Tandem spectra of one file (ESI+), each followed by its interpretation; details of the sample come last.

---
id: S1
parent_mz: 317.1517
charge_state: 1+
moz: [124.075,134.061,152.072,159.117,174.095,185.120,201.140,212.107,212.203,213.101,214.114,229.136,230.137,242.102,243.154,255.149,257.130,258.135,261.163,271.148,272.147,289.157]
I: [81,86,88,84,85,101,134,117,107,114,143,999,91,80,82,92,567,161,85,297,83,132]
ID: Fragment formulas: 257.130 C15H17N2O2+, 229.136 C14H17N2O+, 201.140 C13H17N2+. C17H21N2O4+; most likely C17H20N2O4 as [M+H]+. No structure assigned. (p = 0.93). Eluted at 6.0 min.

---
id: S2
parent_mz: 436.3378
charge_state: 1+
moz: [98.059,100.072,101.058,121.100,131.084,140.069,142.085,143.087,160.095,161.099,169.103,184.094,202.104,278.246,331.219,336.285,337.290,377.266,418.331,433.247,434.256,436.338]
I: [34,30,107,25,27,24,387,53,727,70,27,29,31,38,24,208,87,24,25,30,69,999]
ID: Fragments: 278.246 C18H32NO+, 160.095 C7H14NO3+, 142.085 C7H12NO2+, 101.058 C5H9O2+, 98.059 C5H8NO+. Composition C26H46NO4+; not identified further. (p = 0.99). Eluted at 8.0 min.

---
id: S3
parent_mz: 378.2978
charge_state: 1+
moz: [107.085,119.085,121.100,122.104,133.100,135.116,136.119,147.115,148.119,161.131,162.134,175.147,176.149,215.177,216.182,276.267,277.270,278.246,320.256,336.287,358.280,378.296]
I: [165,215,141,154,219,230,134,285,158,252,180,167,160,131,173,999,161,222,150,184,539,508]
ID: Main product ions: 276.267 C19H34N+, 147.115 C11H15+. Composition C23H40NO3+; not identified further. Likely class: Steroids and steroid derivatives. (p = 0.92). Eluted at 8.4 min.

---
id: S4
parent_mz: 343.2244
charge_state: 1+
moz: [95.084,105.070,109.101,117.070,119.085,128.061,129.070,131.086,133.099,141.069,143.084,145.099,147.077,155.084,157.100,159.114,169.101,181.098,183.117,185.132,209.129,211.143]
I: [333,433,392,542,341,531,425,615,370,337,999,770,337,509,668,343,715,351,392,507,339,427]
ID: Assigned ions: 169.101 C13H13+, 143.084 C11H11+. Composition C22H31O3+; not identified further. (p = 1.00). Eluted at 8.6 min.
Structure candidates for C22H32O4 [M+H-H2O]+, most likely first: Iloprost, CC#CCC(C)C(O)C=CC1C(O)CC2CC(=CCCCC(=O)O)CC21 (0.27); none of these (0.73)

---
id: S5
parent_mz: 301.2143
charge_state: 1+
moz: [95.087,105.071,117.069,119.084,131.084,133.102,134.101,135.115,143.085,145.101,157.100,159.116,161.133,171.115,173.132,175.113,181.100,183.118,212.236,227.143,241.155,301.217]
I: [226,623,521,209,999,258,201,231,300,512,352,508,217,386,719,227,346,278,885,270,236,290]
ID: Assigned ions: 173.132 C13H17+, 131.084 C10H11+, 105.071 C8H9+. Composition C20H29O2+; not identified further. (p = 0.98). Eluted at 8.8 min.

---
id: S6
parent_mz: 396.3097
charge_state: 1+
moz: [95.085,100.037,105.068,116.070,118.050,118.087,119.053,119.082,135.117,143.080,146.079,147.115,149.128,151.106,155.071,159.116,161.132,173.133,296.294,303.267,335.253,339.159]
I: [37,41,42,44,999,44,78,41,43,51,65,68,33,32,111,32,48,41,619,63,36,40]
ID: Composition C23H42NO4+; not identified further. (p = 0.97). Eluted at 9.0 min.

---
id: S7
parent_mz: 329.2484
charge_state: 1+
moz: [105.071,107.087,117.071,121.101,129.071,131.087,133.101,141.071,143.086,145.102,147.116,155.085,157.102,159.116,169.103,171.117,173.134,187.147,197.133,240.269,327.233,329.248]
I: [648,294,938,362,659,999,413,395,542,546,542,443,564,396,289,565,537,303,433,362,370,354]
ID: Peaks explained: 171.117 C13H15+, 157.102 C12H13+, 131.087 C10H11+, 129.071 C10H9+, 117.071 C9H9+, 105.071 C8H9+. Composition C22H33O2+; not identified further. (p = 1.00). Eluted at 9.8 min.

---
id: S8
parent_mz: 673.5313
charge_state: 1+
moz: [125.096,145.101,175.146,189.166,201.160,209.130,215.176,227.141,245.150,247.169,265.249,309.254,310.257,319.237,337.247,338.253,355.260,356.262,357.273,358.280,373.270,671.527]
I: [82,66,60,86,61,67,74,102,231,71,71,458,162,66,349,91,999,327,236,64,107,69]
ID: Peaks explained: 373.270 C24H37O3+, 355.260 C24H35O2+, 309.254 C23H33+, 227.141 C16H19O+, 189.166 C14H21+, 125.096 C8H13O+. C42H73O6+; most likely C42H72O6 as [M+H]+. No structure assigned. (p = 0.94). Eluted at 13.8 min.
Structure candidates for C42H72O6 [M+H]+, most likely first: CCCCCCC(O)CCCCCCCCCCC(=O)OC1CCC2(C)C(CCC3C2CC(=O)C2(C)C(C(C)CCC(=O)O)CCC32)C1 (in silico) (0.09); CCCCCCCCC=CCCCCCCCC(=O)OC1CCC2(C)C(C1)CC(O)C1C2CC(O)C2(C)C(C(C)CCC(=O)O)CCC12 (0.07); none of these (0.84)

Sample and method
The study covers: Homo sapiens, Rattus norvegicus
MS platform: maXis
Preparation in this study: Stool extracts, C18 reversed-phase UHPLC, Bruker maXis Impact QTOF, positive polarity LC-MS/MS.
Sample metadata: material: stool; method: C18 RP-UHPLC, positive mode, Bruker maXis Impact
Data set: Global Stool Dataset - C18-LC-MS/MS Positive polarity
